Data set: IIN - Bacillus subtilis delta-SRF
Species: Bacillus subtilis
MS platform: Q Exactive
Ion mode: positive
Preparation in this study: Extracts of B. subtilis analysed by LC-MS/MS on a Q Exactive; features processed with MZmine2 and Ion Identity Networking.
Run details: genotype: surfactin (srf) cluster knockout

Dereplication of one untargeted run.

{"title": 1, "selectedIonMz": 215.1396, "chargeState": "1+", "rtS": 31, "mz_array": [116.071, 215.140, 86.097, 169.134, 187.145, 84.045, 101.071, 170.118, 197.129, 132.102, 142.123, 102.055, 152.107, 129.066], "intensity_array": [100, 68, 16, 9, 7, 4, 3, 2, 2, 2, 2, 2, 1, 1], "ion": ["C5H10NO2+", "precursor", "C5H12N+", "C9H17N2O+", "C9H19N2O2+", "C4H6NO+", "", "", "", "", "", "", "", ""]}
ID: Composition C10H19N2O3+; not identified further. Class: Carboxylic acids and derivatives. May be an in-source fragment. Estimated probability 1.00.

{"title": 2, "selectedIonMz": 272.1603, "chargeState": "1+", "rtS": 31, "mz_array": [127.087, 155.082, 215.140, 175.119, 86.097, 159.077, 255.137, 112.087, 213.088, 116.070, 226.156, 173.093, 128.071, 254.153, 195.076, 130.050, 158.093, 213.124], "intensity_array": [100, 60, 27, 12, 7, 7, 3, 3, 3, 3, 3, 3, 2, 2, 2, 2, 2, 1], "ion": ["C6H11N2O+", "C7H11N2O2+", "C10H19N2O3+", "", "C5H12N+", "C6H11N2O3+", "", "", "", "", "", "", "", "", "", "", "", ""]}
ID: Composition C12H22N3O4+; not identified further. May be an in-source fragment. Estimated probability 1.00.

{"title": 3, "selectedIonMz": 302.1702, "chargeState": "1+", "rtS": 31, "mz_array": [86.097, 215.140, 302.170, 173.129, 217.082, 130.050, 187.072, 203.116, 84.081, 128.107, 225.123, 127.087, 157.097, 155.081, 255.133, 87.055, 155.118, 129.102], "intensity_array": [100, 71, 66, 29, 25, 22, 13, 9, 8, 7, 6, 5, 4, 4, 4, 4, 4, 3], "ion": ["C5H12N+", "C10H19N2O3+", "precursor", "C8H17N2O2+", "C8H13N2O5+", "C5H8NO3+", "C7H11N2O4+", "", "C5H10N+", "C7H14NO+", "C11H17N2O3+", "C6H11N2O+", "C7H13N2O2+", "C7H11N2O2+", "", "", "", ""]}
ID: Composition C13H24N3O5+; not identified further. Estimated probability 0.97.

{"title": 4, "selectedIonMz": 373.2086, "chargeState": "1+", "rtS": 31, "mz_array": [84.081, 86.097, 129.102, 147.113, 274.187, 155.082, 130.086, 373.214, 127.087, 199.181, 215.140, 240.135, 183.150, 199.108, 217.119, 101.107, 197.130, 355.161], "intensity_array": [100, 49, 42, 24, 24, 21, 19, 17, 16, 13, 12, 11, 10, 10, 10, 10, 8, 8], "ion": ["C5H10N+", "C5H12N+", "C6H13N2O+", "C6H15N2O2+", "", "C7H11N2O2+", "C6H12NO2+", "", "C6H11N2O+", "C11H23N2O+", "C10H19N2O3+", "C11H18N3O3+", "C10H19N2O+", "C9H15N2O3+", "C9H17N2O4+", "C5H13N2+", "", ""]}
ID: Ion C16H29N4O6+, likely [M+H]+ of C16H28N4O6; structure open. Estimated probability 0.77.

{"title": 5, "selectedIonMz": 674.3369, "chargeState": "1+", "rtS": 31, "mz_array": [84.081, 674.337, 472.241, 129.102, 203.103, 258.145, 240.135, 444.246, 373.173, 183.149, 355.161, 101.108, 230.151, 454.229, 241.119, 327.167, 245.077, 187.108], "intensity_array": [100, 50, 26, 24, 23, 15, 13, 10, 8, 8, 7, 7, 6, 6, 5, 4, 4, 4], "ion": ["C5H10N+", "precursor", "", "C6H13N2O+", "C8H15N2O4+", "C11H20N3O4+", "C11H18N3O3+", "", "", "C10H19N2O+", "", "C5H13N2+", "C10H20N3O3+", "", "C11H17N2O4+", "C14H23N4O5+", "C9H13N2O6+", ""]}
ID: Ion C28H48N7O12+, likely [M+H]+ of C28H47N7O12; structure open. Estimated probability 0.96.
Structure candidates for C28H47N7O12 [M+H]+, most likely first: CC(C)C(NC(=O)C(CC(=O)O)NC(=O)C(CCC(=O)O)NC(=O)C(N)CCCCN)C(=O)N1CCCC1C(=O)NC(CO)C(=O)O (in silico) 0.10 | something else 0.90

{"title": 6, "selectedIonMz": 344.1822, "chargeState": "1+", "rtS": 33, "mz_array": [116.071, 227.103, 229.119, 199.108, 201.124, 344.182, 102.055, 183.113, 118.086, 84.045, 86.097, 213.087, 209.093, 247.130, 326.173, 84.081, 181.097, 183.149], "intensity_array": [100, 67, 65, 58, 50, 29, 18, 16, 8, 8, 7, 6, 6, 5, 5, 5, 4, 4], "ion": ["C5H10NO2+", "C10H15N2O4+", "C10H17N2O4+", "C9H15N2O3+", "C9H17N2O3+", "precursor", "C4H8NO2+", "C9H15N2O2+", "C5H12NO2+", "C4H6NO+", "C5H12N+", "C9H13N2O4+", "C10H13N2O3+", "C10H19N2O5+", "C15H24N3O5+", "C5H10N+", "C9H13N2O2+", "C10H19N2O+"]}
ID: Ion C15H26N3O6+, likely [M+H]+ of C15H25N3O6; structure open. Estimated probability 0.98.
Structure candidates for C15H25N3O6 [M+H]+, most likely first: Pro-Glu-Val, CC(C)C(NC(=O)C(CCC(=O)O)NC(=O)C1CCCN1)C(=O)O 0.29 | something else 0.71

{"title": 7, "selectedIonMz": 242.1865, "chargeState": "1+", "rtS": 34, "mz_array": [225.160, 242.187, 197.165, 141.102, 84.081, 86.097, 169.098, 112.076, 129.103, 113.108, 85.040, 83.061, 113.035, 152.144, 196.145, 180.139], "intensity_array": [100, 65, 21, 17, 12, 9, 6, 5, 5, 5, 4, 4, 4, 3, 2, 2], "ion": ["C12H21N2O2+", "precursor", "C11H21N2O+", "C7H13N2O+", "C5H10N+", "C5H12N+", "C8H13N2O2+", "C6H10NO+", "C6H13N2O+", "C6H13N2+", "C3H5N2O+", "", "", "", "", ""]}
ID: Ion C12H24N3O2+, likely [M+H]+ of C12H23N3O2; structure open. Estimated probability 0.74.
Structure candidates for C12H23N3O2 [M+H]+, most likely first: 3-(4-aminobutyl)-6-(2-methylpropyl)piperazine-2,5-dione, CC(C)CC1NC(=O)C(CCCCN)NC1=O 0.40 | 3-(4-aminobutyl)-6-[(2S)-butan-2-yl]piperazine-2,5-dione, CCC(C)C1NC(=O)C(CCCCN)NC1=O (in silico) 0.10 | something else 0.50

{"title": 8, "selectedIonMz": 312.1919, "chargeState": "1+", "rtS": 35, "mz_array": [215.140, 312.192, 156.077, 213.124, 169.134, 110.072, 197.128, 289.071, 98.060, 116.071, 126.055, 86.097, 84.081, 129.102, 102.055, 195.113, 271.060, 84.045], "intensity_array": [100, 60, 19, 19, 18, 11, 10, 10, 8, 7, 7, 6, 5, 5, 5, 5, 5, 5], "ion": ["C10H19N2O3+", "precursor", "C6H10N3O2+", "C10H17N2O3+", "C9H17N2O+", "C5H8N3+", "C10H17N2O2+", "", "C5H8NO+", "C5H10NO2+", "C6H8NO2+", "C5H12N+", "C5H10N+", "C6H13N2O+", "C4H8NO2+", "C10H15N2O2+", "", "C4H6NO+"]}
ID: Composition C15H26N3O4+; not identified further. May be an in-source fragment. Estimated probability 1.00.

{"title": 9, "selectedIonMz": 600.1932, "chargeState": "1+", "rtS": 35, "mz_array": [274.103, 201.124, 502.215, 129.102, 217.083, 86.097, 199.072, 130.050, 228.099, 256.093, 229.119, 127.050, 84.081, 240.135, 245.077, 321.192, 339.204, 145.061], "intensity_array": [100, 44, 16, 12, 11, 11, 11, 9, 8, 8, 8, 7, 6, 6, 5, 5, 4, 4], "ion": ["C10H16N3O6+", "C9H17N2O3+", "C20H32N5O10+", "C6H13N2O+", "C8H13N2O5+", "C5H12N+", "C8H11N2O4+", "C5H8NO3+", "C9H14N3O4+", "C10H14N3O5+", "C10H17N2O4+", "C5H7N2O2+", "C5H10N+", "C11H18N3O3+", "C9H13N2O6+", "", "", "C5H9N2O3+"]}
ID: Ion C20H35N5O14P+, likely [M+H]+ of C20H34N5O14P; structure open. Class: Polypeptides. Estimated probability 0.97.

{"title": 10, "selectedIonMz": 229.1550, "chargeState": "1+", "rtS": 36, "mz_array": [229.155, 116.071, 183.149, 86.097, 201.124, 102.055, 132.102, 183.114, 84.045, 141.102, 156.102, 166.086, 114.092], "intensity_array": [100, 12, 11, 10, 3, 3, 2, 2, 2, 1, 1, 1, 1], "ion": ["precursor", "C5H10NO2+", "C10H19N2O+", "C5H12N+", "C9H17N2O3+", "C4H8NO2+", "C6H14NO2+", "C9H15N2O2+", "C4H6NO+", "C7H13N2O+", "C8H14NO2+", "C9H12NO2+", "C6H12NO+"]}
ID: Composition C11H21N2O3+; not identified further. Estimated probability 1.00.

{"title": 11, "selectedIonMz": 501.2673, "chargeState": "1+", "rtS": 36, "mz_array": [203.103, 157.134, 86.097, 185.129, 317.146, 299.171, 283.092, 87.055, 241.082, 299.135, 300.119, 212.103, 441.199, 195.077, 185.093, 256.130, 282.109, 228.135], "intensity_array": [100, 60, 33, 31, 24, 23, 19, 17, 15, 12, 12, 8, 8, 6, 6, 5, 4, 4], "ion": ["C8H15N2O4+", "C8H17N2O+", "C5H12N+", "C9H17N2O2+", "C12H21N4O6+", "", "C12H15N2O6+", "C3H7N2O+", "C10H13N2O5+", "C12H19N4O5+", "C12H18N3O6+", "C9H14N3O3+", "C19H29N4O8+", "C9H11N2O3+", "C8H13N2O3+", "C11H18N3O4+", "C12H16N3O5+", "C10H18N3O3+"]}
ID: Ion C21H37N6O8+, likely [M+H]+ of C21H36N6O8; structure open. Estimated probability 1.00.

{"title": 12, "selectedIonMz": 620.2786, "chargeState": "1+", "rtS": 36, "mz_array": [86.097, 197.129, 259.093, 148.061, 241.082, 102.055, 84.045, 326.171, 231.098, 213.087, 130.050, 187.144, 215.140, 142.123, 620.275, 203.103, 195.077, 388.136], "intensity_array": [100, 92, 88, 85, 80, 69, 66, 39, 35, 34, 34, 33, 29, 25, 24, 22, 20, 18], "ion": ["C5H12N+", "C10H17N2O2+", "C10H15N2O6+", "C5H10NO4+", "C10H13N2O5+", "C4H8NO2+", "C4H6NO+", "C15H24N3O5+", "C9H15N2O5+", "C9H13N2O4+", "C5H8NO3+", "C9H19N2O2+", "C10H19N2O3+", "C8H16NO+", "precursor", "C8H15N2O4+", "C9H11N2O3+", "C15H22N3O9+"]}
ID: Ion C25H42N5O13+, likely [M+H]+ of C25H41N5O13; structure open. Estimated probability 0.99.
Structure candidates for C25H41N5O13 [M+H]+, most likely first: CC(C)CC(N)C(=O)NC(C(=O)NC(CCC(=O)O)C(=O)NC(CCC(=O)O)C(=O)NC(CCC(=O)O)C(=O)O)C(C)O (in silico) 0.09 | CCC(C)C(N)C(=O)NC(C(=O)NC(CCC(=O)O)C(=O)NC(CCC(=O)O)C(=O)NC(CCC(=O)O)C(=O)O)C(C)O (in silico) 0.04 | something else 0.87

{"title": 13, "selectedIonMz": 357.2136, "chargeState": "1+", "rtS": 37, "mz_array": [244.130, 129.102, 147.077, 357.214, 84.081, 183.150, 240.134, 86.097, 130.050, 211.144, 227.103, 258.145, 222.124, 84.044, 147.113, 229.155, 116.071, 226.156], "intensity_array": [100, 72, 44, 40, 23, 18, 18, 16, 14, 13, 8, 7, 7, 6, 4, 4, 3, 3], "ion": ["C10H18N3O4+", "C6H13N2O+", "C5H11N2O3+", "precursor", "C5H10N+", "C10H19N2O+", "C11H18N3O3+", "C5H12N+", "C5H8NO3+", "C11H19N2O2+", "C10H15N2O4+", "C11H20N3O4+", "C11H16N3O2+", "C4H6NO+", "", "", "", ""]}
ID: Ion C16H29N4O5+, likely [M+H]+ of C16H28N4O5; structure open. Estimated probability 0.98.

{"title": 14, "selectedIonMz": 477.2205, "chargeState": "1+", "rtS": 37, "mz_array": [229.119, 231.098, 203.103, 183.113, 140.071, 118.086, 86.097, 84.045, 168.066, 247.129, 102.055, 360.141, 185.092, 101.071, 213.088, 259.092, 159.077, 241.083], "intensity_array": [100, 83, 81, 51, 34, 29, 27, 24, 21, 20, 18, 17, 16, 10, 10, 7, 7, 7], "ion": ["C10H17N2O4+", "C9H15N2O5+", "C8H15N2O4+", "C9H15N2O2+", "C7H10NO2+", "C5H12NO2+", "C5H12N+", "C4H6NO+", "C8H10NO3+", "C10H19N2O5+", "C4H8NO2+", "C14H22N3O8+", "C8H13N2O3+", "C4H9N2O+", "C9H13N2O4+", "C10H15N2O6+", "C6H11N2O3+", "C10H13N2O5+"]}
ID: Ion C19H33N4O10+, likely [M+H]+ of C19H32N4O10; structure open. Class: Polypeptides. Estimated probability 0.99.
Structure candidates for C19H32N4O10 [M+H]+, most likely first: CC(C)C(NC(=O)C(CCC(=O)O)NC(=O)C(CCC(=O)O)NC(=O)C(N)C(C)O)C(=O)O (in silico) 0.16 | something else 0.84

{"title": 15, "selectedIonMz": 520.2267, "chargeState": "1+", "rtS": 38, "mz_array": [201.124, 148.061, 274.104, 86.097, 229.119, 292.114, 235.093, 102.055, 130.050, 84.045, 145.061, 286.140, 156.102, 373.172, 259.093, 260.096, 215.140, 217.082], "intensity_array": [100, 73, 30, 28, 26, 21, 19, 19, 17, 16, 15, 12, 9, 9, 8, 8, 8, 8], "ion": ["C9H17N2O3+", "C5H10NO4+", "C10H16N3O6+", "C5H12N+", "C10H17N2O4+", "C10H18N3O7+", "C8H15N2O6+", "C4H8NO2+", "C5H8NO3+", "C4H6NO+", "C5H9N2O3+", "C12H20N3O5+", "C8H14NO2+", "", "C10H15N2O6+", "", "C10H19N2O3+", "C8H13N2O5+"]}
ID: Ion C20H34N5O11+, likely [M+H]+ of C20H33N5O11; structure open. Estimated probability 1.00.
Structure candidates for C20H33N5O11 [M+H]+, most likely first: CC(C)CC(NC(=O)C(N)CC(=O)O)C(=O)NCC(=O)NC(CO)C(=O)NC(CCC(=O)O)C(=O)O (in silico) 0.13 | something else 0.87

{"title": 16, "selectedIonMz": 582.3258, "chargeState": "1+", "rtS": 39, "mz_array": [129.102, 582.326, 84.081, 215.140, 240.135, 84.045, 129.066, 368.193, 343.235, 351.166, 465.246, 564.316, 222.124, 240.099, 212.103, 169.134, 226.156, 101.107], "intensity_array": [100, 37, 23, 21, 8, 4, 4, 3, 2, 2, 2, 2, 1, 1, 1, 1, 1, 1], "ion": ["C6H13N2O+", "precursor", "C5H10N+", "C10H19N2O3+", "C11H18N3O3+", "C4H6NO+", "C5H9N2O2+", "", "", "", "", "", "", "", "", "", "", ""]}
ID: Composition C26H44N7O8+; not identified further. Estimated probability 0.99.

{"title": 17, "selectedIonMz": 243.1342, "chargeState": "1+", "rtS": 41, "mz_array": [86.097, 197.129, 132.102, 84.045, 243.135, 226.164, 129.066, 84.081, 141.066, 198.169, 225.125, 215.140, 102.055, 113.071], "intensity_array": [100, 68, 61, 57, 22, 15, 10, 8, 7, 3, 3, 3, 2, 2], "ion": ["C5H12N+", "C10H17N2O2+", "C6H14NO2+", "C4H6NO+", "precursor", "", "C5H9N2O2+", "C5H10N+", "C6H9N2O2+", "", "", "", "", ""]}
ID: Composition C11H19N2O4+; not identified further. Estimated probability 1.00.

{"title": 18, "selectedIonMz": 428.2509, "chargeState": "1+", "rtS": 43, "mz_array": [244.129, 129.102, 147.077, 428.248, 84.081, 86.097, 229.155, 130.050, 157.133, 227.103, 136.062, 130.086, 183.149, 147.113, 315.173, 226.154, 183.113, 218.122], "intensity_array": [100, 33, 30, 25, 22, 18, 13, 9, 8, 5, 5, 4, 4, 4, 4, 2, 2, 2], "ion": ["C10H18N3O4+", "C6H13N2O+", "C5H11N2O3+", "precursor", "C5H10N+", "C5H12N+", "C11H21N2O3+", "C5H8NO3+", "C8H17N2O+", "C10H15N2O4+", "C5H6N5+", "C6H12NO2+", "", "", "", "", "", ""]}
ID: Ion C19H34N5O6+, likely [M+H]+ of C19H33N5O6; structure open. Estimated probability 0.98.
Structure candidates for C19H33N5O6 [M+H]+, most likely first: CCC(C)C(NC(=O)C(C)N)C(=O)N1CCCC1C(=O)NC(CCC(N)=O)C(=O)O (in silico) 0.07 | CC(C)CC(NC(=O)C(C)N)C(=O)N1CCCC1C(=O)NC(CCC(N)=O)C(=O)O (in silico) 0.05 | something else 0.88

{"title": 19, "selectedIonMz": 464.2490, "chargeState": "1+", "rtS": 44, "mz_array": [464.249, 375.237, 447.222, 350.206, 253.153, 138.053, 349.224, 155.043, 304.199, 332.194, 359.244, 252.096, 86.097, 150.053, 185.165, 403.233, 247.105, 129.103], "intensity_array": [100, 52, 48, 13, 6, 5, 4, 3, 3, 3, 3, 3, 2, 2, 1, 1, 1, 1], "ion": ["precursor", "C18H32N4NaO3+", "C20H32N4NaO6+", "C16H29N3NaO4+", "C11H22N2NaO3+", "C5H9NNaO2+", "C18H29N4O3+", "C4H8N2NaO3+", "", "", "", "C9H15N3NaO4+", "C5H12N+", "", "", "", "", ""]}
ID: Ion C20H35N5NaO6+, likely [M+Na]+ of C20H35N5O6; structure open. Estimated probability 0.98.
Structure candidates for C20H35N5O6 [M+Na]+, most likely first: CC(C)CC(N)C(=O)NC(C(=O)N1CCCC1C(=O)NC(CC(N)=O)C(=O)O)C(C)C (in silico) 0.13 | CCC(C)C(N)C(=O)NC(C(=O)N1CCCC1C(=O)NC(CC(N)=O)C(=O)O)C(C)C (in silico) 0.03 | something else 0.84

{"title": 20, "selectedIonMz": 604.3060, "chargeState": "1+", "rtS": 45, "mz_array": [604.308, 505.241, 390.175, 408.185, 280.091, 129.103, 279.107, 84.081, 262.080, 86.097, 84.045, 255.207, 193.214, 138.843], "intensity_array": [100, 20, 17, 12, 12, 10, 6, 6, 3, 3, 1, 1, 1, 1], "ion": ["precursor", "C23H33N6O7+", "", "", "C10H15N3NaO5+", "C6H13N2O+", "", "C5H10N+", "C10H13N3NaO4+", "C5H12N+", "C4H6NO+", "C14H27N2O2+", "", ""]}
ID: Ion C26H43N7NaO8+, likely [M+Na]+ of C26H43N7O8; structure open. Class: Polypeptides. Estimated probability 0.98.
Structure candidates for C26H43N7O8 [M+Na]+, most likely first: CC(C)C(NC(=O)C1CCCN1C(=O)C(CCCCN)NC(=O)C(CCC(N)=O)NC(=O)C1CCC(=O)N1)C(=O)O (in silico) 0.14 | something else 0.86
